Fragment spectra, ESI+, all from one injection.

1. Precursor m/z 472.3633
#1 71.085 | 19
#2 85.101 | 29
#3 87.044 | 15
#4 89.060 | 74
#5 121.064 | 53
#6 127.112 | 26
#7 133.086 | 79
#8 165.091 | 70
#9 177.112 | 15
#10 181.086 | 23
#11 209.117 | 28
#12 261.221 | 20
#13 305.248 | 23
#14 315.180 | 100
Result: Ion C26H50NO6+, likely [M+NH4]+ of C26H46O6; structure open. Class: Benzene and substituted derivatives. Eluted at 15.7 min.
Chance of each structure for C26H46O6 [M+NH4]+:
- CCCCCCCC(C)(C)c1ccc(OCCOCCOCCOCCOCCO)cc1 (in silico) 0.07
- CCCCCCCCCCc1ccc(OCCOCCOCCOCCOCCO)cc1 (in silico) 0.06
- other 0.87

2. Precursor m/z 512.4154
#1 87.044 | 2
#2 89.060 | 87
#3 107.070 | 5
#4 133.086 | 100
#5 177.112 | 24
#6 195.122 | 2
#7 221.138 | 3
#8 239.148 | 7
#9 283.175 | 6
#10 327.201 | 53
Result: Ion C26H58NO8+, likely [M+NH4]+ of C26H54O8; structure open. Class: Organooxygen compounds. Eluted at 15.7 min.
Chance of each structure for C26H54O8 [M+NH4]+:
- Dodecylheptaglycol, CCCCCCCCCCCCOCCOCCOCCOCCOCCOCCOCCO 0.30
- CCCCCCCCCCC(C)OCCOCCOCCOCCOCCOCCOCCO (in silico) 0.05
- other 0.65

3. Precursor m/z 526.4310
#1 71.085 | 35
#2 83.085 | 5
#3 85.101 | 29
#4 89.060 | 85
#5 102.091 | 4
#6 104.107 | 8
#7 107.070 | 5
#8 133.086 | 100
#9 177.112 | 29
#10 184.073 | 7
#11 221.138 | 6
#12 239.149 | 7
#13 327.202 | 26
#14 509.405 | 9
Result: Ion C27H60NO8+, likely [M+NH4]+ of C27H56O8; structure open. Class: Organooxygen compounds. Eluted at 15.7 min.
Chance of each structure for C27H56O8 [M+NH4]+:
- CCCCCCCCCCCCCOCCOCCOCCOCCOCCOCCOCCO 0.19
- CCCCCCCCCCCC(C)OCCOCCOCCOCCOCCOCCOCCO (in silico) 0.10
- other 0.71

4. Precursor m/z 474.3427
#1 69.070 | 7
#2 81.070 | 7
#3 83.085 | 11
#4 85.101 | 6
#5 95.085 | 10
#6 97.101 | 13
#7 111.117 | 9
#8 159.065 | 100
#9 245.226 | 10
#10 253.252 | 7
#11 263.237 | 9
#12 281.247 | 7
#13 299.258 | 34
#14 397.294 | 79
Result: Ion C25H48NO7+, likely [M+NH4]+ of C25H44O7; structure open. Class: Glycerolipids. Eluted at 15.7 min.

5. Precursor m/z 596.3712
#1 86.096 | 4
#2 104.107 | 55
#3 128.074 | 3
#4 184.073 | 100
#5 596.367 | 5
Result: Lipid LPC 24:6 (C32H54NO7P, [M+H]+); chains and positions are not fixed. Eluted at 15.7 min.

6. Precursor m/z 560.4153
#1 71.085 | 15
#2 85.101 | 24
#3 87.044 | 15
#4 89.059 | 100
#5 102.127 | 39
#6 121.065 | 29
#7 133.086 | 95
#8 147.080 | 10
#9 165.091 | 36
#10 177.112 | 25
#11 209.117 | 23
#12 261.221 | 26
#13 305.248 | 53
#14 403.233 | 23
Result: Ion formula C30H58NO8+; adduct and structure open. Eluted at 15.8 min.

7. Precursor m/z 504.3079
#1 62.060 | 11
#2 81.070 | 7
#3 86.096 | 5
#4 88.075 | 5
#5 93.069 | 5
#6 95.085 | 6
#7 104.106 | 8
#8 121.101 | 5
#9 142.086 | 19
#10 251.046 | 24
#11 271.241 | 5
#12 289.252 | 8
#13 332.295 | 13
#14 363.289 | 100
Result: LPE 20:3, C25H46NO7P, [M+H]+; lysophosphatidylethanolamine by its class-specific fragments. The chain is known only by its carbons and double bonds. Eluted at 15.8 min.

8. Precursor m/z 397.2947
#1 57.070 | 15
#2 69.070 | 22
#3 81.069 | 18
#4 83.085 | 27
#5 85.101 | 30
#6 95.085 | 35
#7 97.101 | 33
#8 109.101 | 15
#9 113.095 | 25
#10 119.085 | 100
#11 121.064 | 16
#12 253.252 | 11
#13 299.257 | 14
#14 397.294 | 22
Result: Tentative composition C23H41O5+. Eluted at 15.8 min.
Chance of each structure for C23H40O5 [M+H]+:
- Radiclonic acid, CCC(C)CC(C)CC(CO)CC(C)C=C(C)C=C(CC(C)C(=O)O)C(=O)O 0.07
- other 0.93

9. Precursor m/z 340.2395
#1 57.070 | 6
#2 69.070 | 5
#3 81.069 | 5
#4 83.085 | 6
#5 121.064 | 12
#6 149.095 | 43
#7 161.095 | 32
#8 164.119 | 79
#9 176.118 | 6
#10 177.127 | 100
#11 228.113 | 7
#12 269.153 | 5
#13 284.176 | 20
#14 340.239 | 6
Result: [M]+, C23H32O2, Cc1cc(Cc2cc(C)cc(C(C)(C)C)c2O)c(O)c(C(C)(C)C)c1, 2,2`-Methylenebis(6-tert-butyl-p-cresol) [level 2]. (Benzene and substituted derivatives). Eluted at 15.8 min.

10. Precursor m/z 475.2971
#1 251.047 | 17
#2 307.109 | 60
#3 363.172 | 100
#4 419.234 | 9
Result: Ion C28H44O4P+, likely [M+H]+ of C28H43O4P; structure open. Class: Organic phosphoric acids and derivatives. Eluted at 15.9 min.
Chance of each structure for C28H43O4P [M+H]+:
- bis(2,4-ditert-butylphenyl) hydrogen phosphate, CC(C)(C)c1ccc(OP(=O)(O)Oc2ccc(C(C)(C)C)cc2C(C)(C)C)c(C(C)(C)C)c1 0.36
- other 0.64

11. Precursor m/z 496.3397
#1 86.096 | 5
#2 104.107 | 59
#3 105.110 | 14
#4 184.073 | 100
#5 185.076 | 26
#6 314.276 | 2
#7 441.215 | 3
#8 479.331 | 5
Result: Level 3: LPC 16:0 | C24H50NO7P | [M+H]+. Eluted at 15.9 min.

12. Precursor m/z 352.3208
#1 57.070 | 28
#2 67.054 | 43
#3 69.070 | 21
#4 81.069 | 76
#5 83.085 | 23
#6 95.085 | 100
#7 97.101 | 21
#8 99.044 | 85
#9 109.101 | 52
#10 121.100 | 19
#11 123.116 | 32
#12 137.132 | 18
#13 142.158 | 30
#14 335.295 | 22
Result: Ion formula C22H42NO2+; adduct and structure open. Eluted at 15.9 min.

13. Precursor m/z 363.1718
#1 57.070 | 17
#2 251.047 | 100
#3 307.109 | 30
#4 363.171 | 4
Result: Ion formula C20H28O4P+; adduct and structure open. Class: Organic phosphoric acids and derivatives. Possibly formed in the source. Eluted at 15.9 min.

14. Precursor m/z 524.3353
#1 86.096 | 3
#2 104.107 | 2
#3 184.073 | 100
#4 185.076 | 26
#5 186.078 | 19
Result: Ion C25H51NO8P+, likely [M+H]+ of C25H50NO8P; structure open. Class: Glycerophospholipids. Eluted at 15.9 min.

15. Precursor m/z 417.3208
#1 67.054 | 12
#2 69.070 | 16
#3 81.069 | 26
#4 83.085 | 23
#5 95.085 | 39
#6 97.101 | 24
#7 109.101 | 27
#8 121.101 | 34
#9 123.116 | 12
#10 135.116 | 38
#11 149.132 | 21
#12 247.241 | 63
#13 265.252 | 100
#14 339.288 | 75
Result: Ion C23H45O6+, likely [M+H]+ of C23H44O6; structure open. Eluted at 15.9 min.

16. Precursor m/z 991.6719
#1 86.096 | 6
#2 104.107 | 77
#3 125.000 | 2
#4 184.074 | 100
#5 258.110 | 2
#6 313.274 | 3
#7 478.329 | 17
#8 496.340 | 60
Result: Ion formula C48H101N2O14P2+; adduct and structure open. Class: Glycerophospholipids. Eluted at 15.9 min.

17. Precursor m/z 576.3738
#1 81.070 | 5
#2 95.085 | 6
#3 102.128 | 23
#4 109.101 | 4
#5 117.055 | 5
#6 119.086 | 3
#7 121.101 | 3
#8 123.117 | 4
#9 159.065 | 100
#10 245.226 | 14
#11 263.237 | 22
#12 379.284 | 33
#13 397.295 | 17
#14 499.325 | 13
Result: Ion formula C29H54NO10+; adduct and structure open. Eluted at 15.9 min.

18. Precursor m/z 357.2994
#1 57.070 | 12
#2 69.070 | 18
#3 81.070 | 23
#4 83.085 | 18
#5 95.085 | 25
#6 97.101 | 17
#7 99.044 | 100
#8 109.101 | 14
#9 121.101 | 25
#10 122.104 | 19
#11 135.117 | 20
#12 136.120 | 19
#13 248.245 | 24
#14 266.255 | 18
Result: Lipid MG 18:1 (C21H40O4, [M+H]+); chains and positions are not fixed. Eluted at 15.9 min.

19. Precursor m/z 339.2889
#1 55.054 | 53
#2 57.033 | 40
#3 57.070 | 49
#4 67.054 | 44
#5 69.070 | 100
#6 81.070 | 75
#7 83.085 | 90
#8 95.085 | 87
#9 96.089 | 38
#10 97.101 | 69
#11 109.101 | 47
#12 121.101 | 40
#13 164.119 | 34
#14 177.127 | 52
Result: Ion formula C21H39O3+; adduct and structure open. Class: Glycerolipids. Possibly an in-source product of scan 15. Eluted at 15.9 min.

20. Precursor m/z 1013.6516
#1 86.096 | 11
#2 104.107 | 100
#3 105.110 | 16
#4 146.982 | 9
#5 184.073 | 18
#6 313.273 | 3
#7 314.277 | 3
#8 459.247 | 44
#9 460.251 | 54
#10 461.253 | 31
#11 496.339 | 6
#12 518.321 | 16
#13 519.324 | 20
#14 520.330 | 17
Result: Ion formula C48H100N2NaO14P2+; adduct and structure open. Class: Glycerophospholipids. Eluted at 16.0 min.

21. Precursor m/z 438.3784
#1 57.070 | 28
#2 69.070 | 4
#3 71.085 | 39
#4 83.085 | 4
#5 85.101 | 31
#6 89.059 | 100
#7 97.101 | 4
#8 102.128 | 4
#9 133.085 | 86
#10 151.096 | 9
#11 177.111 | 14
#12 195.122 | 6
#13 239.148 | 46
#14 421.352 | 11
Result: Ion C23H52NO6+, likely [M+NH4]+ of C23H48O6; structure open. Class: Organooxygen compounds. Eluted at 16.0 min.
Chance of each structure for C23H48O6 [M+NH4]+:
- 2-[2-[2-[2-(2-tridecoxyethoxy)ethoxy]ethoxy]ethoxy]ethanol, CCCCCCCCCCCCCOCCOCCOCCOCCOCCO 0.30
- other 0.70

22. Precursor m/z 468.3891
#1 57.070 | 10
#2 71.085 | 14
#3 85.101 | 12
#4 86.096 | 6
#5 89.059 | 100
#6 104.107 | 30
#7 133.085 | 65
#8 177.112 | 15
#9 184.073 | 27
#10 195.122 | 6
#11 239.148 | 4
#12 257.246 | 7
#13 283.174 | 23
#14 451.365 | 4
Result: Ion formula C24H54NO7+; adduct and structure open. Class: Organooxygen compounds. Eluted at 16.0 min.

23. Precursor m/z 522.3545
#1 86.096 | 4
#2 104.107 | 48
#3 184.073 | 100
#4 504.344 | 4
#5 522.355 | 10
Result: Lipid: LPC 18:1 (C26H52NO7P, [M+H]+). Eluted at 16.0 min.

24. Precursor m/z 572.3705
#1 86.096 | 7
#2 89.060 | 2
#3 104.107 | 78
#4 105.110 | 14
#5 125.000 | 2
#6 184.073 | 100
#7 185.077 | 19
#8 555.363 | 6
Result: Level 3: LPC 22:4 | C30H54NO7P | [M+H]+. Eluted at 16.0 min.

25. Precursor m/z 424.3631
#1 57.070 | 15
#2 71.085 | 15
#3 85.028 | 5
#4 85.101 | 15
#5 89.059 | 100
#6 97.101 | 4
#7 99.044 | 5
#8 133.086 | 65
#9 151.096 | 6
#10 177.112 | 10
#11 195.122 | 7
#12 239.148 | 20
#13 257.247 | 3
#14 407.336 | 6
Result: [M+NH4]+ of C22H46O6: Laureth-5, CCCCCCCCCCCCOCCOCCOCCOCCOCCO, or an isomer much like it. Class: Organooxygen compounds. Eluted at 16.1 min.
Chance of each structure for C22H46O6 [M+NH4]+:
- Laureth-5, CCCCCCCCCCCCOCCOCCOCCOCCOCCO 0.40
- other 0.60

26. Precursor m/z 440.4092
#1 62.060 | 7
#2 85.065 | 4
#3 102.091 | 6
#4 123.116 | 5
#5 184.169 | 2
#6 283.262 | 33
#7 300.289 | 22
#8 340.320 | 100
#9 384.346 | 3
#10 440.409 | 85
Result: Ion C27H54NO3+, likely [M+H]+ of C27H53NO3; structure open. Class: Fatty Acyls. Eluted at 16.1 min.
Chance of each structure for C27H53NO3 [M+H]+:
- CCCCCCCCCCCCCCCC(=O)OCCN1C(C)(C)CC(O)CC1(C)C (in silico) 0.20
- other 0.80

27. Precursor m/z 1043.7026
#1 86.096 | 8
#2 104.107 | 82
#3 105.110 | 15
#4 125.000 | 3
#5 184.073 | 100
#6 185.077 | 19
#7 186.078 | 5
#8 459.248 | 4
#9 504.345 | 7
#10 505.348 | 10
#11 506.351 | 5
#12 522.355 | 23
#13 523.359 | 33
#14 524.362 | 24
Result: Ion formula C52H105N2O14P2+; adduct and structure open. Class: Glycerophospholipids. Eluted at 16.1 min.

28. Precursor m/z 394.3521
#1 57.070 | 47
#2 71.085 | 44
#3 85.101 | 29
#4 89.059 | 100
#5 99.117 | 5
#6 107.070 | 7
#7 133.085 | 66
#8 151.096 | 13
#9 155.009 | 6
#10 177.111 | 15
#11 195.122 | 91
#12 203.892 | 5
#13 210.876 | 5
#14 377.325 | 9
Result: Ion C21H48NO5+, likely [M+NH4]+ of C21H44O5; structure open. Class: Organooxygen compounds. Eluted at 16.2 min.
Chance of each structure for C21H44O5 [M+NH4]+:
- 2-[2-[2-(2-tridecoxyethoxy)ethoxy]ethoxy]ethanol, CCCCCCCCCCCCCOCCOCCOCCOCCO 0.30
- 2-[2-[2-[2-(11-methyldodecoxy)ethoxy]ethoxy]ethoxy]ethanol, CC(C)CCCCCCCCCCOCCOCCOCCOCCO 0.05
- other 0.65

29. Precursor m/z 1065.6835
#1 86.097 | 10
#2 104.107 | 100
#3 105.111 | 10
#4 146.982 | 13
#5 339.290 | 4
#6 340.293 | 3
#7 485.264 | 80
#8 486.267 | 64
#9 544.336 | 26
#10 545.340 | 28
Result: Ion formula C52H104N2NaO14P2+; adduct and structure open. Class: Glycerophospholipids. Eluted at 16.2 min.

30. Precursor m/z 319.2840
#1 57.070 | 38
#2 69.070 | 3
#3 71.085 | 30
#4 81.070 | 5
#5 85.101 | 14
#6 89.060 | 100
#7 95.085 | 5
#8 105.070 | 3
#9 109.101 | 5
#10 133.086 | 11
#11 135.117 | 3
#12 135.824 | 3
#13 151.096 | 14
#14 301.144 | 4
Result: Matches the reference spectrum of Triethylene Glycol Monododecyl Ether. Formula C18H38O4, ion [M+H]+, structure CCCCCCCCCCCCOCCOCCOCCO. The spectrum does not place double bonds or branches. Eluted at 16.2 min.

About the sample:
Sample origin: Homo sapiens
MS platform: Orbitrap Eclipse
Run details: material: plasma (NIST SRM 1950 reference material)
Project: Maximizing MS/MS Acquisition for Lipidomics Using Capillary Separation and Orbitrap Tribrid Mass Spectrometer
